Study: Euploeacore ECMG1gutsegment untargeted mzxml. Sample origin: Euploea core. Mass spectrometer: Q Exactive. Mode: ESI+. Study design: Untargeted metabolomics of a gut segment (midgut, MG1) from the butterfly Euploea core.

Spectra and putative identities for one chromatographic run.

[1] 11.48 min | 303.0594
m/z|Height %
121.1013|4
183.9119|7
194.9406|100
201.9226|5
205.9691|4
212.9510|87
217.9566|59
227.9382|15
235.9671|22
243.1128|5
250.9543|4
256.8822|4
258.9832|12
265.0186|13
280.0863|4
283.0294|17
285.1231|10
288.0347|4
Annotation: Unknown.

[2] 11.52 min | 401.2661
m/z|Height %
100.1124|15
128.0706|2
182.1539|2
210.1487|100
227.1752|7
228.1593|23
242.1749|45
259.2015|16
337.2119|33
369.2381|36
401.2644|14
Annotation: Ion C20H37N2O6+, likely [M+H]+ of C20H36N2O6; structure open.
Annotated peaks: 401.2644 = precursor | 369.2381 = C19H33N2O5+ loss of CH4O | 337.2119 = C18H29N2O4+ loss of C2H8O2 | 259.2015 = C13H27N2O3+ | 242.1749 = C13H24NO3+ | 228.1593 = C12H22NO3+ | 227.1752 = C12H23N2O2+ | 210.1487 = C12H20NO2+ | 100.1124 = C6H14N+
Possible structures for C20H36N2O6 [M+H]+ (probability): COC(=O)CCCCC(=O)NCCCCCCNC(=O)CCCCC(=O)OC, p=0.24 | O=C(O)CCCCCC(=O)NCCCCCCNC(=O)CCCCCC(=O)O, p=0.03 | not listed, p=0.73

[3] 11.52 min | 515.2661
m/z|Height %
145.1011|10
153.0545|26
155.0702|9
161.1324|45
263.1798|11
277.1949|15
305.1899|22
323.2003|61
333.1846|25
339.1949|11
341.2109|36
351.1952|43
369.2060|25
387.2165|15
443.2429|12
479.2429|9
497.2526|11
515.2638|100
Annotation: The ion is C29H39O8+.
Annotated peaks: 515.2638 = precursor | 497.2526 = C29H37O7+ loss of H2O | 479.2429 = C29H35O6+ loss of 2 H2O | 443.2429 = C26H35O6+ loss of C3H4O2 | 387.2165 = C23H31O5+ | 369.2060 = C23H29O4+ | 351.1952 = C23H27O3+ | 341.2109 = C22H29O3+ | 339.1949 = C22H27O3+ | 333.1846 = C23H25O2+ | 323.2003 = C22H27O2+ | 305.1899 = C22H25O+ | 277.1949 = C21H25+ | 263.1798 = C20H23+ | 161.1324 = C12H17+ | 155.0702 = C8H11O3+ | 153.0545 = C8H9O3+ | 145.1011 = C11H13+
Possible structures for C29H40O9 [M+H-H2O]+ (probability): calactin, CC1CC(O)C2(O)OC3CC4(C=O)C(CCC5C4CCC4(C)C(C6=CC(=O)OC6)CCC54O)CC3OC2O1, p=0.14 | not listed, p=0.86

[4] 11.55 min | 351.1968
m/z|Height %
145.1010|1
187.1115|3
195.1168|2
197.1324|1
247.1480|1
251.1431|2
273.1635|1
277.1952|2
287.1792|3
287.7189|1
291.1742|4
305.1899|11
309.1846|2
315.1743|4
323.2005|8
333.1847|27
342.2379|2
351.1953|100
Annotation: The ion is C23H27O3+. May be an in-source fragment.
Annotated peaks: 351.1953 = precursor | 333.1847 = C23H25O2+ loss of H2O | 323.2005 = C22H27O2+ loss of CO | 315.1743 = C23H23O+ loss of 2 H2O | 309.1846 = C21H25O2+ loss of C2H2O | 305.1899 = C22H25O+ loss of CH2O2 | 291.1742 = C21H23O+ loss of C2H4O2 | 287.1792 = C22H23+ loss of CH2O2 + H2O | 277.1952 = C21H25+ loss of C2H2O3 | 273.1635 = C21H21+ loss of C2H6O3 | 251.1431 = C18H19O+ | 247.1480 = C19H19+ | 197.1324 = C15H17+ | 195.1168 = C15H15+ | 187.1115 = C13H15O+ | 145.1010 = C11H13+

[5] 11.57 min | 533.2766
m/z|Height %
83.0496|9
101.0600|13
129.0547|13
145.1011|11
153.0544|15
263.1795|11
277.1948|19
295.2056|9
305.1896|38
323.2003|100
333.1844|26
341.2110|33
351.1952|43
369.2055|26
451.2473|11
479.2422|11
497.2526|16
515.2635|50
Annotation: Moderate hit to calactin, CC1CC(O)C2(O)OC3CC4(C=O)C(CCC5C4CCC4(C)C(C6=CC(=O)OC6)CCC54O)CC3OC2O1; C29H40O9 as [M+H]+. The formula is firmer than the structure.
Annotated peaks: 515.2635 = C29H39O8+ loss of H2O | 497.2526 = C29H37O7+ loss of 2 H2O | 369.2055 = C23H29O4+ | 351.1952 = C23H27O3+ | 341.2110 = C22H29O3+ | 323.2003 = C22H27O2+ | 305.1896 = C22H25O+ | 277.1948 = C21H25+ | 263.1795 = C20H23+ | 145.1011 = C11H13+ | 101.0600 = C5H9O2+

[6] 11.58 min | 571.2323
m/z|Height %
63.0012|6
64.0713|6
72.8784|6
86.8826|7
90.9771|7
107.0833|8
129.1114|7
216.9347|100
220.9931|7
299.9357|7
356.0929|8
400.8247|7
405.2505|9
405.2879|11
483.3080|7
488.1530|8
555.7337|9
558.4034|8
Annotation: No confident match or formula.

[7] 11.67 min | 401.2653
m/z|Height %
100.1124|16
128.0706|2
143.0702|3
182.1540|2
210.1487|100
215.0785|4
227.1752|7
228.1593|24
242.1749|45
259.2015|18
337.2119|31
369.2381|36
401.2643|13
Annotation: Ion C20H37N2O6+, likely [M+H]+ of C20H36N2O6; structure open.
Annotated peaks: 401.2643 = precursor | 369.2381 = C19H33N2O5+ loss of CH4O | 337.2119 = C18H29N2O4+ loss of C2H8O2 | 259.2015 = C13H27N2O3+ | 242.1749 = C13H24NO3+ | 228.1593 = C12H22NO3+ | 227.1752 = C12H23N2O2+ | 210.1487 = C12H20NO2+ | 100.1124 = C6H14N+
Possible structures for C20H36N2O6 [M+H]+ (probability): COC(=O)CCCCC(=O)NCCCCCCNC(=O)CCCCC(=O)OC, p=0.24 | O=C(O)CCCCCC(=O)NCCCCCCNC(=O)CCCCCC(=O)O, p=0.03 | not listed, p=0.73

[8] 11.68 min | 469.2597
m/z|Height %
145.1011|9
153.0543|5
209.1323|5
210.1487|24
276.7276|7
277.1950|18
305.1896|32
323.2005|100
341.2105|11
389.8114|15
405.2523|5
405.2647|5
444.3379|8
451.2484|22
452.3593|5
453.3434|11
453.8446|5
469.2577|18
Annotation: The ion is C28H37O6+.
Annotated peaks: 469.2577 = precursor | 451.2484 = C28H35O5+ loss of H2O | 341.2105 = C22H29O3+ | 323.2005 = C22H27O2+ | 305.1896 = C22H25O+ | 277.1950 = C21H25+ | 209.1323 = C16H17+ | 153.0543 = C8H9O3+ | 145.1011 = C11H13+

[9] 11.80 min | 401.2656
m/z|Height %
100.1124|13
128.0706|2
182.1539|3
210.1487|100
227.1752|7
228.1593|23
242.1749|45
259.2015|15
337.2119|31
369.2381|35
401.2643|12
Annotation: Ion C20H37N2O6+, likely [M+H]+ of C20H36N2O6; structure open.
Annotated peaks: 401.2643 = precursor | 369.2381 = C19H33N2O5+ loss of CH4O | 337.2119 = C18H29N2O4+ loss of C2H8O2 | 259.2015 = C13H27N2O3+ | 242.1749 = C13H24NO3+ | 228.1593 = C12H22NO3+ | 227.1752 = C12H23N2O2+ | 210.1487 = C12H20NO2+ | 100.1124 = C6H14N+
Possible structures for C20H36N2O6 [M+H]+ (probability): COC(=O)CCCCC(=O)NCCCCCCNC(=O)CCCCC(=O)OC, p=0.24 | O=C(O)CCCCCC(=O)NCCCCCCNC(=O)CCCCCC(=O)O, p=0.03 | not listed, p=0.73

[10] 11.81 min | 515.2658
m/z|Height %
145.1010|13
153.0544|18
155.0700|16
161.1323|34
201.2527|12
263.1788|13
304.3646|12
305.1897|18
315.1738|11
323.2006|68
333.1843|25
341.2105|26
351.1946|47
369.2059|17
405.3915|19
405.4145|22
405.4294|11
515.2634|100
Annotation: The ion is C29H39O8+.
Annotated peaks: 515.2634 = precursor | 369.2059 = C23H29O4+ | 351.1946 = C23H27O3+ | 341.2105 = C22H29O3+ | 333.1843 = C23H25O2+ | 323.2006 = C22H27O2+ | 305.1897 = C22H25O+ | 263.1788 = C20H23+ | 161.1323 = C12H17+ | 155.0700 = C8H11O3+ | 153.0544 = C8H9O3+ | 145.1010 = C11H13+
Possible structures for C29H40O9 [M+H-H2O]+ (probability): calactin, CC1CC(O)C2(O)OC3CC4(C=O)C(CCC5C4CCC4(C)C(C6=CC(=O)OC6)CCC54O)CC3OC2O1, p=0.21 | not listed, p=0.79

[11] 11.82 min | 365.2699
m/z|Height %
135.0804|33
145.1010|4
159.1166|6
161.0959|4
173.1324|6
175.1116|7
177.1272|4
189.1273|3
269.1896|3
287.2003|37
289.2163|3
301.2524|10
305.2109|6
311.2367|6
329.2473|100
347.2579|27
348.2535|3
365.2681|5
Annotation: Ion C22H37O4+, likely [M+H]+ of C22H36O4; structure open.
Annotated peaks: 365.2681 = precursor | 347.2579 = C22H35O3+ loss of H2O | 329.2473 = C22H33O2+ loss of 2 H2O | 311.2367 = C22H31O+ loss of 3 H2O | 305.2109 = C19H29O3+ loss of C3H8O | 301.2524 = C21H33O+ loss of CH2O2 + H2O | 287.2003 = C19H27O2+ loss of C3H10O2 | 175.1116 = C12H15O+ | 173.1324 = C13H17+ | 161.0959 = C11H13O+ | 159.1166 = C12H15+ | 135.0804 = C9H11O+

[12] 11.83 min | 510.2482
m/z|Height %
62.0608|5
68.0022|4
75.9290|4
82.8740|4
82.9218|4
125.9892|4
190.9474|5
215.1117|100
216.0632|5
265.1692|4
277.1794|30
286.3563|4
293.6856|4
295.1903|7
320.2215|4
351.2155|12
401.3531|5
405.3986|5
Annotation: No confident match or formula.

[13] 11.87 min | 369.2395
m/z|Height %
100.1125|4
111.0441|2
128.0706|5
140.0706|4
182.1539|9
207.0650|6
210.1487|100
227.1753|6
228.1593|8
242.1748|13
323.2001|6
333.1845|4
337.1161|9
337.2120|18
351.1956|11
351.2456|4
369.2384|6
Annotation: The ion is C19H33N2O5+.
Annotated peaks: 369.2384 = precursor | 337.2120 = C18H29N2O4+ loss of CH4O | 242.1748 = C13H24NO3+ | 228.1593 = C12H22NO3+ | 227.1753 = C12H23N2O2+ | 210.1487 = C12H20NO2+ | 182.1539 = C11H20NO+ | 140.0706 = C7H10NO2+ | 128.0706 = C6H10NO2+ | 100.1125 = C6H14N+

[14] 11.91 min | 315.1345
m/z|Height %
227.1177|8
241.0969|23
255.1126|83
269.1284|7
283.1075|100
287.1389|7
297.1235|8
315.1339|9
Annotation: The ion is C17H19N2O4+.
Annotated peaks: 315.1339 = precursor | 297.1235 = C17H17N2O3+ loss of H2O | 287.1389 = C16H19N2O3+ loss of CO | 283.1075 = C16H15N2O3+ loss of CH4O | 269.1284 = C16H17N2O2+ loss of CH2O2 | 255.1126 = C15H15N2O2+ loss of C2H4O2 | 241.0969 = C14H13N2O2+ loss of C3H6O2 | 227.1177 = C14H15N2O+ loss of C3H4O3

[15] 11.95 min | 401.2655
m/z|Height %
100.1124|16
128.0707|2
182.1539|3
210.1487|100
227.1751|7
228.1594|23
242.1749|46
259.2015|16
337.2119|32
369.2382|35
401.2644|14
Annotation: The ion is C20H37N2O6+.
Annotated peaks: 401.2644 = precursor | 369.2382 = C19H33N2O5+ loss of CH4O | 337.2119 = C18H29N2O4+ loss of C2H8O2 | 259.2015 = C13H27N2O3+ | 242.1749 = C13H24NO3+ | 228.1594 = C12H22NO3+ | 227.1751 = C12H23N2O2+ | 210.1487 = C12H20NO2+ | 100.1124 = C6H14N+

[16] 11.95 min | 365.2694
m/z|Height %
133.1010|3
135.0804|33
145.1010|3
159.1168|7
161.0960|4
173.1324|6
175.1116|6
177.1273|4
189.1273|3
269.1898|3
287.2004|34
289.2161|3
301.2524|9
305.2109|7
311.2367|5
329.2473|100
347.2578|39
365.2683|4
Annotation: The ion is C22H37O4+.
Annotated peaks: 365.2683 = precursor | 347.2578 = C22H35O3+ loss of H2O | 329.2473 = C22H33O2+ loss of 2 H2O | 311.2367 = C22H31O+ loss of 3 H2O | 305.2109 = C19H29O3+ loss of C3H8O | 301.2524 = C21H33O+ loss of CH2O2 + H2O | 287.2004 = C19H27O2+ loss of C3H10O2 | 175.1116 = C12H15O+ | 173.1324 = C13H17+ | 161.0960 = C11H13O+ | 159.1168 = C12H15+ | 135.0804 = C9H11O+

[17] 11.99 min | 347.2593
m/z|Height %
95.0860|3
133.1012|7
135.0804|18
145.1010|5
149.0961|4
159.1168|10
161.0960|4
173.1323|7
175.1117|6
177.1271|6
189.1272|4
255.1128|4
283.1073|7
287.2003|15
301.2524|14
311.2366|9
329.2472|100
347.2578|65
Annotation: The ion is C22H35O3+. Possibly an in-source product of 16.
Annotated peaks: 347.2578 = precursor | 329.2472 = C22H33O2+ loss of H2O | 311.2366 = C22H31O+ loss of 2 H2O | 301.2524 = C21H33O+ loss of CH2O2 | 287.2003 = C19H27O2+ loss of C3H8O | 189.1272 = C13H17O+ | 177.1271 = C12H17O+ | 175.1117 = C12H15O+ | 173.1323 = C13H17+ | 159.1168 = C12H15+ | 149.0961 = C10H13O+ | 145.1010 = C11H13+ | 135.0804 = C9H11O+ | 133.1012 = C10H13+

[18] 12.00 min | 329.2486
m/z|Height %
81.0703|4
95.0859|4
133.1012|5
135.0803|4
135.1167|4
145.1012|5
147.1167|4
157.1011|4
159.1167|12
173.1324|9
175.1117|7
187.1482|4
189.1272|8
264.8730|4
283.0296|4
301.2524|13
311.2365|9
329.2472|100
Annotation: The ion is C22H33O2+. May be an in-source fragment of 16.
Annotated peaks: 329.2472 = precursor | 311.2365 = C22H31O+ loss of H2O | 301.2524 = C21H33O+ loss of CO | 189.1272 = C13H17O+ | 187.1482 = C14H19+ | 175.1117 = C12H15O+ | 173.1324 = C13H17+ | 159.1167 = C12H15+ | 157.1011 = C12H13+ | 147.1167 = C11H15+ | 145.1012 = C11H13+ | 135.1167 = C10H15+ | 135.0803 = C9H11O+ | 133.1012 = C10H13+ | 95.0859 = C7H11+ | 81.0703 = C6H9+

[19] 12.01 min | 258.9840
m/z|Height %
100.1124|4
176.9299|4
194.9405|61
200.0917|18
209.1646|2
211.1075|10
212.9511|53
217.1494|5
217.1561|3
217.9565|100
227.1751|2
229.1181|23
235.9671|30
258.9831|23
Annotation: Not annotated.

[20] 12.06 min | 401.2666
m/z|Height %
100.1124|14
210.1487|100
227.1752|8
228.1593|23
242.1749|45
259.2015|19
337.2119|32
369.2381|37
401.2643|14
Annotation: Ion C20H37N2O6+, likely [M+H]+ of C20H36N2O6; structure open. Likely class: Fatty Acyls.
Annotated peaks: 401.2643 = precursor | 369.2381 = C19H33N2O5+ loss of CH4O | 337.2119 = C18H29N2O4+ loss of C2H8O2 | 259.2015 = C13H27N2O3+ | 242.1749 = C13H24NO3+ | 228.1593 = C12H22NO3+ | 227.1752 = C12H23N2O2+ | 210.1487 = C12H20NO2+ | 100.1124 = C6H14N+
Possible structures for C20H36N2O6 [M+H]+ (probability): COC(=O)CCCCC(=O)NCCCCCCNC(=O)CCCCC(=O)OC, p=0.24 | O=C(O)CCCCCC(=O)NCCCCCCNC(=O)CCCCCC(=O)O, p=0.03 | not listed, p=0.73
